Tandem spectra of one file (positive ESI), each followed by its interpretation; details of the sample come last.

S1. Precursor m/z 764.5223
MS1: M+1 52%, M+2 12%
[623.504] 100 = C41H67O4+ | [339.289] 64 = C21H39O3+ | [95.085] 18 = C7H11+ | [624.505] 12 | [81.070] 11 = C6H9+ | [131.085] 11 = C10H11+ | [91.054] 11 = C7H7+ | [93.070] 11 = C7H9+ | [119.085] 10 = C9H11+ | [121.101] 10 = C9H13+ | [109.101] 9 = C8H13+ | [135.117] 9 = C10H15+ | [117.070] 8 = C9H9+ | [328.265] 7 | [83.085] 7 = C6H11+ | [265.252] 7 = C18H33O+ | [107.086] 6 = C8H11+ | [105.070] 6 = C8H9+
-> phosphatidylethanolamine; PE 38:6; C43H74NO8P; [M+H]+. RT = 10.3 min CE 30.

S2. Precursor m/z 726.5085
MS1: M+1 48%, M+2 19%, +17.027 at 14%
[585.486] 100 = C38H65O4+ | [327.289] 21 = C20H39O3+ | [119.085] 14 = C9H11+ | [299.257] 12 = C18H35O3+ | [417.437] 10 | [95.086] 9 = C7H11+ | [133.102] 9 = C10H13+ | [81.070] 9 = C6H9+ | [121.939] 8
-> Fragments are those of a phosphatidylethanolamine. Mass fits PE 35:4, C40H72NO8P, as [M+H]+. RT = 10.4 min CE 30.

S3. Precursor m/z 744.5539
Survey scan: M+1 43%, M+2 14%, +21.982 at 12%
[184.073] 100 = C5H15NO4P+
-> C41H79NO8P+; most likely C41H78NO8P as [M+H]+. No structure assigned. Likely class: Glycerophospholipids. RT = 10.4 min CE 30.

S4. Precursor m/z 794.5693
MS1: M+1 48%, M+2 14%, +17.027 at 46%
[184.073] 100 = C5H15NO4P+
-> C45H81NO8P+; most likely C45H80NO8P as [M+H]+. No structure assigned. Likely class: Glycerophospholipids. RT = 10.4 min CE 30.

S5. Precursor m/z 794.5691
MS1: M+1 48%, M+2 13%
[184.073] 100 = C5H15NO4P+
-> C45H81NO8P+; most likely C45H80NO8P as [M+H]+. No structure assigned. Likely class: Glycerophospholipids. RT = 10.3 min CE 30.

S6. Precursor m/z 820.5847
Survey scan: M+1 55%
[184.073] 100 = C5H15NO4P+
-> C47H83NO8P+; most likely C47H82NO8P as [M+H]+. No structure assigned. Likely class: Glycerophospholipids. RT = 10.4 min CE 30.

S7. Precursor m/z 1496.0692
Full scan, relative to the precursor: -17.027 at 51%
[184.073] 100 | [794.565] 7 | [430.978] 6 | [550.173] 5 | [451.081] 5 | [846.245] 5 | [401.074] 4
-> No annotation. RT = 10.3 min CE 30.

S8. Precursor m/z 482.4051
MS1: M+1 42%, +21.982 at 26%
[89.060] 100 | [133.086] 85 | [283.176] 69 | [188.121] 33 | [83.085] 29 = C6H11+ | [235.854] 28
-> C25H56NO7+; most likely C25H52O7 as [M+NH4]+. No structure assigned. Likely class: Organooxygen compounds. RT = 10.3 min CE 30.
Structure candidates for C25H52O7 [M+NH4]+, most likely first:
CCCCCCCCCCCCCOCCOCCOCCOCCOCCOCCO 0.30
CCCCCCCCCCCC(C)OCCOCCOCCOCCOCCOCCO (in silico) 0.04
CC(C)CCCCCCCCCCOCCOCCOCCOCCOCCOCCO 0.03
none of these 0.63

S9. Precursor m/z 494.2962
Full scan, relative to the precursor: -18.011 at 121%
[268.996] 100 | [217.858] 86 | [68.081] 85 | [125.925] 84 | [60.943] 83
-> Unassigned. RT = 10.4 min CE 30.

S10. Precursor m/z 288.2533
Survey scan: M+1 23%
[106.086] 100 = C4H12NO2+ | [88.075] 45 = C4H10NO+ | [228.979] 26 | [227.199] 24 = C14H27O2+ | [135.849] 24 | [79.984] 22 | [59.082] 20
-> Lauryl diethanolamide, CCCCCCCCCCCC(=O)N(CCO)CCO or a close isomer (C16H33NO3, [M+H]+). Likely class: Fatty Acyls. RT = 10.4 min CE 30.
Structure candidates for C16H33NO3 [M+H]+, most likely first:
Lauryl diethanolamide, CCCCCCCCCCCC(=O)N(CCO)CCO 0.15
none of these 0.85

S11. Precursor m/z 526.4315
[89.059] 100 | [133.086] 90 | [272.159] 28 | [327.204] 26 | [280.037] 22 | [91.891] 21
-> C27H60NO8+; most likely C27H56O8 as [M+NH4]+. No structure assigned. Likely class: Organooxygen compounds. RT = 10.4 min CE 30.
Structure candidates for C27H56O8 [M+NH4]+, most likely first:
CCCCCCCCCCCCCOCCOCCOCCOCCOCCOCCOCCO 0.19
CCCCCCCCCCCC(C)OCCOCCOCCOCCOCCOCCOCCO (in silico) 0.10
none of these 0.71

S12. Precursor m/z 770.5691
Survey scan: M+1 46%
[184.073] 100 = C5H15NO4P+
-> C43H81NO8P+; most likely C43H80NO8P as [M+H]+. No structure assigned. Likely class: Glycerophospholipids. RT = 10.4 min CE 30.

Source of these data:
Source: Caenorhabditis elegans
MS platform: Thermo Orbitrap ID-X Tribrid
Study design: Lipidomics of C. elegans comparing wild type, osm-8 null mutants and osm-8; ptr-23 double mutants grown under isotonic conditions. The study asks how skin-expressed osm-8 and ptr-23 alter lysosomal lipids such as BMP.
Genotype: osm-8(dr170) ptr-23(dr180) double mutant
Time: day 1 adult
Method: positive mode lipidomics, C18
Material: whole worms (day 1 adults)
Medium: NGM plates with OP50, 51 mM NaCl
Dataset: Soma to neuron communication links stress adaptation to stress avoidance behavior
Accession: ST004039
